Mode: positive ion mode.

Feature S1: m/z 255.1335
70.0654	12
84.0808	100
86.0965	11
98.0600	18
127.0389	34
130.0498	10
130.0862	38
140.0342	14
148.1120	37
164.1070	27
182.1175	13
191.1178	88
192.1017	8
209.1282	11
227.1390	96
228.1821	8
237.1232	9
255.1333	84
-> The ion is C12H19N2O4+. Confidence 0.96. RT 0.6 min.
Assigned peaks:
  255.1333 C12H19N2O4+ precursor
  237.1232 C12H17N2O3+ (loss of H2O)
  227.1390 C11H19N2O3+ (loss of CO)
  209.1282 C11H17N2O2+ (loss of CH2O2)
  192.1017 C11H14NO2+ (loss of CH5NO2)
  191.1178 C11H15N2O+ (loss of CH2O2 + H2O)
  182.1175 C10H16NO2+ (loss of C2H3NO2)
  164.1070 C10H14NO+ (loss of C2H5NO3)
  148.1120 C10H14N+ (loss of C2H5NO4)
  140.0342 C6H6NO3+ (loss of C6H13NO)
  130.0862 C6H12NO2+ (loss of C6H7NO2)
  130.0498 C5H8NO3+ (loss of C7H11NO)
  127.0389 C6H7O3+ (loss of C6H12N2O)
  98.0600 C5H8NO+ (loss of C7H11NO3)
  86.0965 C5H12N+ (loss of C7H7NO4)
  84.0808 C5H10N+ (loss of C7H9NO4)
  70.0654 C4H8N+ (loss of C8H11NO4)

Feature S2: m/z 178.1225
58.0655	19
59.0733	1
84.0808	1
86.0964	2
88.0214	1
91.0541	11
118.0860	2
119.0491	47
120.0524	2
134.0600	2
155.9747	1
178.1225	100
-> The ion is C11H16NO+. Confidence 1.00. RT 1.3 min.
Assigned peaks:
  178.1225 C11H16NO+ precursor
  119.0491 C8H7O+ (loss of C3H9N)
  91.0541 C7H7+ (loss of C4H9NO)
  86.0964 C5H12N+ (loss of C6H4O)
  58.0655 C3H8N+ (loss of C8H8O)
Structure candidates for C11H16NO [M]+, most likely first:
  (3-formylphenyl)methyl-trimethylazanium, C[N+](C)(C)Cc1cccc(C=O)c1, p=0.34
  (2-formylphenyl)methyl-trimethylazanium, C[N+](C)(C)Cc1ccccc1C=O, p=0.27
  trimethyl(phenacyl)azanium, C[N+](C)(C)CC(=O)c1ccccc1, p=0.16
  (4-formylphenyl)methyl-trimethylazanium, C[N+](C)(C)Cc1ccc(C=O)cc1, p=0.04
  none of these, p=0.19

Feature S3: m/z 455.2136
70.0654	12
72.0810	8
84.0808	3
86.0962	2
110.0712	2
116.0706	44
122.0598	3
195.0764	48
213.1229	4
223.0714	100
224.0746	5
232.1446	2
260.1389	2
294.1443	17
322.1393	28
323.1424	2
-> The ion is C20H31N4O8+. Another ion of the same compound would help confirm this. Confidence 0.97. RT 1.7 min.
Assigned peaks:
  322.1393 C15H20N3O5+ (loss of C5H11NO3)
  294.1443 C14H20N3O4+ (loss of C6H11NO4)
  223.0714 C10H11N2O4+
  213.1229 C10H17N2O3+
  195.0764 C9H11N2O3+
  116.0706 C5H10NO2+
  72.0810 C4H10N+
  70.0654 C4H8N+

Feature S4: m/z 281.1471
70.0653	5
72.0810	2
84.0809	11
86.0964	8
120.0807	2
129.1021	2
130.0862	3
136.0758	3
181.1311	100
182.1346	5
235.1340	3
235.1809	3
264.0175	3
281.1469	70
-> Likely formula C12H22N2O4 ([M+Na]+, ion C12H22N2NaO4+). Class: Carboxylic acids and derivatives. Another ion of the same compound would help confirm this. Confidence 0.91. RT 1.5 min.
Assigned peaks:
  281.1469 C12H22N2NaO4+ precursor
  181.1311 C8H18N2NaO+ (loss of C4H4O3)
  86.0964 C5H12N+ (loss of C7H10NNaO4)
  84.0809 C5H10N+ (loss of C7H12NNaO4)
  70.0653 C4H8N+

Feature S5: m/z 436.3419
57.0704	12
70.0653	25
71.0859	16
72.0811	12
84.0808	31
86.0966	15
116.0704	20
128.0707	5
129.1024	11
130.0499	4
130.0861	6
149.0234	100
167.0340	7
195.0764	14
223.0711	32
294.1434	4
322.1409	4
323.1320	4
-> The ion is C26H46NO4+. Class: Benzene and substituted derivatives. Confidence 0.99. RT 1.7 min.
Assigned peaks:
  167.0340 C8H7O4+
  149.0234 C8H5O3+
  71.0859 C5H11+
  57.0704 C4H9+

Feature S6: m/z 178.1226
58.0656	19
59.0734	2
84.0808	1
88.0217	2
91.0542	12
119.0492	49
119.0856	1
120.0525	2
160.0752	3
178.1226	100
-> The ion is C11H16NO+. Class: Benzene and substituted derivatives. Confidence 1.00. RT 2.4 min.
Assigned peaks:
  178.1226 C11H16NO+ precursor
  119.0492 C8H7O+ (loss of C3H9N)
  91.0542 C7H7+ (loss of C4H9NO)
  58.0656 C3H8N+ (loss of C8H8O)
Structure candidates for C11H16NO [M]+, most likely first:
  (3-formylphenyl)methyl-trimethylazanium, C[N+](C)(C)Cc1cccc(C=O)c1, p=0.34
  (2-formylphenyl)methyl-trimethylazanium, C[N+](C)(C)Cc1ccccc1C=O, p=0.27
  trimethyl(phenacyl)azanium, C[N+](C)(C)CC(=O)c1ccccc1, p=0.16
  (4-formylphenyl)methyl-trimethylazanium, C[N+](C)(C)Cc1ccc(C=O)cc1, p=0.04
  none of these, p=0.19

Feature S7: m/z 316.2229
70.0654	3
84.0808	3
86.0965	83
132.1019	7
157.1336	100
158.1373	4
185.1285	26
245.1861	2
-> Likely formula C15H29N3O4 ([M+H]+, ion C15H30N3O4+). Confidence 1.00. RT 2.6 min.
Assigned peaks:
  185.1285 C9H17N2O2+ (loss of C6H13NO2)
  157.1336 C8H17N2O+ (loss of C7H13NO3)
  132.1019 C6H14NO2+ (loss of C9H16N2O2)
  86.0965 C5H12N+
Structure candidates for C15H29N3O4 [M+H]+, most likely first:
  Ala-Ile-Ile, CCC(C)C(NC(=O)C(NC(=O)C(C)N)C(C)CC)C(=O)O, p=0.08
  Ala-Ile-Leu, CCC(C)C(NC(=O)C(C)N)C(=O)NC(CC(C)C)C(=O)O, p=0.06
  Ala-Leu-Ile, CCC(C)C(NC(=O)C(CC(C)C)NC(=O)C(C)N)C(=O)O, p=0.05
  Ala-Leu-Leu, CC(C)CC(NC(=O)C(CC(C)C)NC(=O)C(C)N)C(=O)O, p=0.03
  none of these, p=0.78

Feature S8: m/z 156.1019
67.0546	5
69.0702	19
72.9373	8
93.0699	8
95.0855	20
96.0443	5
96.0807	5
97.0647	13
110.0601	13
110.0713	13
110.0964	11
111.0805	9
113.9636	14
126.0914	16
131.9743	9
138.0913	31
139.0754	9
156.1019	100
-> The ion is C8H14NO2+. Confidence 0.99. RT 1.3 min.
Assigned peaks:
  156.1019 C8H14NO2+ precursor
  139.0754 C8H11O2+ (loss of NH3)
  138.0913 C8H12NO+ (loss of H2O)
  126.0914 C7H12NO+ (loss of CH2O)
  111.0805 C7H11O+ (loss of CH3NO)
  110.0964 C7H12N+ (loss of CH2O2)
  110.0601 C6H8NO+ (loss of C2H6O)
  97.0647 C6H9O+ (loss of C2H5NO)
  96.0807 C6H10N+ (loss of C2H4O2)
  96.0443 C5H6NO+ (loss of C3H8O)
  95.0855 C7H11+ (loss of CH3NO2)
  93.0699 C7H9+ (loss of CH5NO2)
  69.0702 C5H9+ (loss of C3H5NO2)
  67.0546 C5H7+ (loss of C3H7NO2)

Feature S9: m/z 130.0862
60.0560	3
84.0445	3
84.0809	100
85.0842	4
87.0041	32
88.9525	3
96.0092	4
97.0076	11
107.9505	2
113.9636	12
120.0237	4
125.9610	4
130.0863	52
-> Likely formula C6H11NO2 ([M+H]+, ion C6H12NO2+). Confidence 0.96. RT 1.6 min.
Assigned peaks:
  130.0863 C6H12NO2+ precursor
  84.0809 C5H10N+ (loss of CH2O2)
Structure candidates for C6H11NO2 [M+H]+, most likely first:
  Pipecolic acid, O=C(O)C1CCCCN1, p=0.48
  N-Methyl-L-proline, CN1CCCC1C(=O)O, p=0.04
  none of these, p=0.48

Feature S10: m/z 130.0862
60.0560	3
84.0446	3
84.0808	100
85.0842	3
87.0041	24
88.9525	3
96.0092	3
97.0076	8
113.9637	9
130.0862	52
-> The ion is C6H12NO2+. Possibly formed in the source. Confidence 1.00. RT 1.0 min.
Assigned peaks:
  130.0862 C6H12NO2+ precursor
  84.0808 C5H10N+ (loss of CH2O2)

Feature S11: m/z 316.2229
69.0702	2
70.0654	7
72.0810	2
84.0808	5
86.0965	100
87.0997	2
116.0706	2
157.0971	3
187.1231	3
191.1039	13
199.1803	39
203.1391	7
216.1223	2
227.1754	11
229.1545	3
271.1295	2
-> Likely formula C15H29N3O4 ([M+H]+, ion C15H30N3O4+). Confidence 0.97. RT 1.2 min.
Assigned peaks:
  227.1754 C12H23N2O2+ (loss of C3H7NO2)
  203.1391 C9H19N2O3+ (loss of C6H11NO)
  199.1803 C11H23N2O+ (loss of C4H7NO3)
  86.0965 C5H12N+
  84.0808 C5H10N+
  70.0654 C4H8N+
Structure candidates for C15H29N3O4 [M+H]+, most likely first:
  Ile-Ile-Ala, CCC(C)C(N)C(=O)NC(C(=O)NC(C)C(=O)O)C(C)CC, p=0.07
  Leu-Leu-Ala, CC(C)CC(N)C(=O)NC(CC(C)C)C(=O)NC(C)C(=O)O, p=0.06
  Ile-Leu-Ala, CCC(C)C(N)C(=O)NC(CC(C)C)C(=O)NC(C)C(=O)O, p=0.06
  Leu-Ile-Ala, CCC(C)C(NC(=O)C(N)CC(C)C)C(=O)NC(C)C(=O)O, p=0.05
  none of these, p=0.76

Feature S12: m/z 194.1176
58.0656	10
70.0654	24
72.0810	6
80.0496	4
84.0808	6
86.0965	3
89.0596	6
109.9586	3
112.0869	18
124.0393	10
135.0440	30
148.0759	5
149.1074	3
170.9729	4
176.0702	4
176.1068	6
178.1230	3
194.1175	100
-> The ion is C11H16NO2+. Confidence 0.98. RT 0.8 min.
Assigned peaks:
  194.1175 C11H16NO2+ precursor
  176.1068 C11H14NO+ (loss of H2O)
  148.0759 C9H10NO+ (loss of C2H6O)
  135.0440 C8H7O2+ (loss of C3H9N)
  124.0393 C6H6NO2+ (loss of C5H10)
  86.0965 C5H12N+ (loss of C6H4O2)
  84.0808 C5H10N+ (loss of C6H6O2)
  80.0496 C5H6N+ (loss of C6H10O2)
  72.0810 C4H10N+ (loss of C7H6O2)
  70.0654 C4H8N+ (loss of C7H8O2)
  58.0656 C3H8N+ (loss of C8H8O2)

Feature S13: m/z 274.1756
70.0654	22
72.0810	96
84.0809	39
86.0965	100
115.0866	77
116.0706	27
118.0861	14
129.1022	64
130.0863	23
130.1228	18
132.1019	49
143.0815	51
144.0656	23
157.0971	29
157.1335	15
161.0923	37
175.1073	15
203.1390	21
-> Likely formula C12H23N3O4 ([M+H]+, ion C12H24N3O4+). Confidence 0.97. RT 0.8 min.
Assigned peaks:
  203.1390 C9H19N2O3+ (loss of C3H5NO)
  175.1073 C7H15N2O3+ (loss of C5H9NO)
  161.0923 C6H13N2O3+ (loss of C6H11NO)
  157.1335 C8H17N2O+ (loss of C4H7NO3)
  157.0971 C7H13N2O2+ (loss of C5H11NO2)
  144.0656 C6H10NO3+ (loss of C6H14N2O)
  143.0815 C6H11N2O2+ (loss of C6H13NO2)
  132.1019 C6H14NO2+ (loss of C6H10N2O2)
  130.1228 C7H16NO+ (loss of C5H8N2O3)
  130.0863 C6H12NO2+ (loss of C6H12N2O2)
  129.1022 C6H13N2O+ (loss of C6H11NO3)
  118.0861 C5H12NO2+ (loss of C7H12N2O2)
  116.0706 C5H10NO2+ (loss of C7H14N2O2)
  115.0866 C5H11N2O+ (loss of C7H13NO3)
  86.0965 C5H12N+ (loss of C7H12N2O4)
  84.0809 C5H10N+ (loss of C7H14N2O4)
  72.0810 C4H10N+
  70.0654 C4H8N+

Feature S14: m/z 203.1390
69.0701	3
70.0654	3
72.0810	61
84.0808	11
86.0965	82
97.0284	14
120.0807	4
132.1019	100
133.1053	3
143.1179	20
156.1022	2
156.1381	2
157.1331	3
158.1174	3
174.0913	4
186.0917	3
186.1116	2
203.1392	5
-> Likely formula C9H18N2O3 ([M+H]+, ion C9H19N2O3+). Confidence 0.92. RT 0.7 min.
Assigned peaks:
  203.1392 C9H19N2O3+ precursor
  143.1179 C7H15N2O+ (loss of C2H4O2)
  132.1019 C6H14NO2+ (loss of C3H5NO)
  120.0807 C8H10N+ (loss of CH9NO3)
  97.0284 C5H5O2+ (loss of C4H14N2O)
  86.0965 C5H12N+ (loss of C4H7NO3)
  84.0808 C5H10N+ (loss of C4H9NO3)
  72.0810 C4H10N+ (loss of C5H9NO3)

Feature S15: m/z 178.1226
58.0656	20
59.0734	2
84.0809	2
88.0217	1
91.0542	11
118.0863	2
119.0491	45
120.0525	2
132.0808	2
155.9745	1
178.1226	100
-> The ion is C11H16NO+. Confidence 1.00. RT 1.0 min.
Assigned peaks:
  178.1226 C11H16NO+ precursor
  119.0491 C8H7O+ (loss of C3H9N)
  91.0542 C7H7+ (loss of C4H9NO)
  58.0656 C3H8N+ (loss of C8H8O)
Structure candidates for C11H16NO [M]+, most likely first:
  (3-formylphenyl)methyl-trimethylazanium, C[N+](C)(C)Cc1cccc(C=O)c1, p=0.34
  (2-formylphenyl)methyl-trimethylazanium, C[N+](C)(C)Cc1ccccc1C=O, p=0.27
  trimethyl(phenacyl)azanium, C[N+](C)(C)CC(=O)c1ccccc1, p=0.16
  (4-formylphenyl)methyl-trimethylazanium, C[N+](C)(C)Cc1ccc(C=O)cc1, p=0.04
  none of these, p=0.19

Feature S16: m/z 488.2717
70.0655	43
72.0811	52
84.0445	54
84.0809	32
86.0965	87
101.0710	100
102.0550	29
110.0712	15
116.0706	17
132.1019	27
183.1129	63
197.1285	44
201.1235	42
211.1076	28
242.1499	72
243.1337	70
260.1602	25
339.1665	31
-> Likely formula C21H37N5O8 ([M+H]+, ion C21H38N5O8+). Confidence 0.99. RT 2.5 min.
Assigned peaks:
  339.1665 C15H23N4O5+ (loss of C6H15NO3)
  260.1602 C11H22N3O4+
  243.1337 C11H19N2O4+
  242.1499 C11H20N3O3+
  211.1076 C10H15N2O3+
  201.1235 C9H17N2O3+
  197.1285 C10H17N2O2+
  183.1129 C9H15N2O2+
  132.1019 C6H14NO2+
  116.0706 C5H10NO2+
  110.0712 C5H8N3+
  102.0550 C4H8NO2+
  101.0710 C4H9N2O+
  86.0965 C5H12N+
  84.0809 C5H10N+
  84.0445 C4H6NO+
  72.0811 C4H10N+
  70.0655 C4H8N+

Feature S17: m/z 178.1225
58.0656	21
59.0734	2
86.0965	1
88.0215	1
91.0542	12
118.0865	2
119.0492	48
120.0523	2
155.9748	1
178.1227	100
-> The ion is C11H16NO+. Class: Benzene and substituted derivatives. Confidence 1.00. RT 1.8 min.
Assigned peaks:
  178.1227 C11H16NO+ precursor
  119.0492 C8H7O+ (loss of C3H9N)
  91.0542 C7H7+ (loss of C4H9NO)
  58.0656 C3H8N+ (loss of C8H8O)
Structure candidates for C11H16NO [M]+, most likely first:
  (3-formylphenyl)methyl-trimethylazanium, C[N+](C)(C)Cc1cccc(C=O)c1, p=0.34
  (2-formylphenyl)methyl-trimethylazanium, C[N+](C)(C)Cc1ccccc1C=O, p=0.27
  trimethyl(phenacyl)azanium, C[N+](C)(C)CC(=O)c1ccccc1, p=0.16
  (4-formylphenyl)methyl-trimethylazanium, C[N+](C)(C)Cc1ccc(C=O)cc1, p=0.04
  none of these, p=0.19

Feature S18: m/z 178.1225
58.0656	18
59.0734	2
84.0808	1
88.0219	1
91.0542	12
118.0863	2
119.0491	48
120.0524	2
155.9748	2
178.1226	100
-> The ion is C11H16NO+. Confidence 1.00. RT 1.6 min.
Assigned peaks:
  178.1226 C11H16NO+ precursor
  119.0491 C8H7O+ (loss of C3H9N)
  91.0542 C7H7+ (loss of C4H9NO)
  58.0656 C3H8N+ (loss of C8H8O)
Structure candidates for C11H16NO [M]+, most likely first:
  (3-formylphenyl)methyl-trimethylazanium, C[N+](C)(C)Cc1cccc(C=O)c1, p=0.34
  (2-formylphenyl)methyl-trimethylazanium, C[N+](C)(C)Cc1ccccc1C=O, p=0.27
  trimethyl(phenacyl)azanium, C[N+](C)(C)CC(=O)c1ccccc1, p=0.16
  (4-formylphenyl)methyl-trimethylazanium, C[N+](C)(C)Cc1ccc(C=O)cc1, p=0.04
  none of these, p=0.19

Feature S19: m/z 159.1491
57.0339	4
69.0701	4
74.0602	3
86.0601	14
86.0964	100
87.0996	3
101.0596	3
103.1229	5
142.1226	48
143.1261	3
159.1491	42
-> [M+H]+, C8H18N2O, C(C)C(=O)NCCCCCN, C3:0 Cadaverine [level 2]. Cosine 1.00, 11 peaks. RT 0.3 min.
Assigned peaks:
  159.1491 C8H19N2O+ precursor
  142.1226 C8H16NO+ (loss of NH3)
  103.1229 C5H15N2+ (*NCCCCCN)
  86.0964 C5H12N+ (*CCCCCN)
  86.0601 C4H8NO+ (*CNC(=O)CC)
  74.0602 C3H8NO+ (loss of C5H11N)
  69.0701 C5H9+ (loss of C3H10N2O)
  57.0339 C3H5O+ (loss of C5H14N2)

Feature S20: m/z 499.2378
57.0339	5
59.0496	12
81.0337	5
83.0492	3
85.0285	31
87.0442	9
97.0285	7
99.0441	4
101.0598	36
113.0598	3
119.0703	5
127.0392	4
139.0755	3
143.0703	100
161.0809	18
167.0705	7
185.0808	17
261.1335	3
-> The ion is C21H39O13+. Confidence 0.94. RT 1.6 min.
Assigned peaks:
  185.0808 C9H13O4+
  167.0705 C9H11O3+
  161.0809 C7H13O4+
  143.0703 C7H11O3+
  127.0392 C6H7O3+
  119.0703 C5H11O3+
  101.0598 C5H9O2+
  97.0285 C5H5O2+
  87.0442 C4H7O2+
  85.0285 C4H5O2+
  81.0337 C5H5O+
  59.0496 C3H7O+
  57.0339 C3H5O+

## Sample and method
Sample origin: Homo sapiens
Mass spectrometer: Q Exactive
Method: C18 RP UHPLC positive, Q Exactive
Treatment: stored dry (no buffer)
Material: stool
Project: Neurogerm Core buffer-stored samples.
Accession: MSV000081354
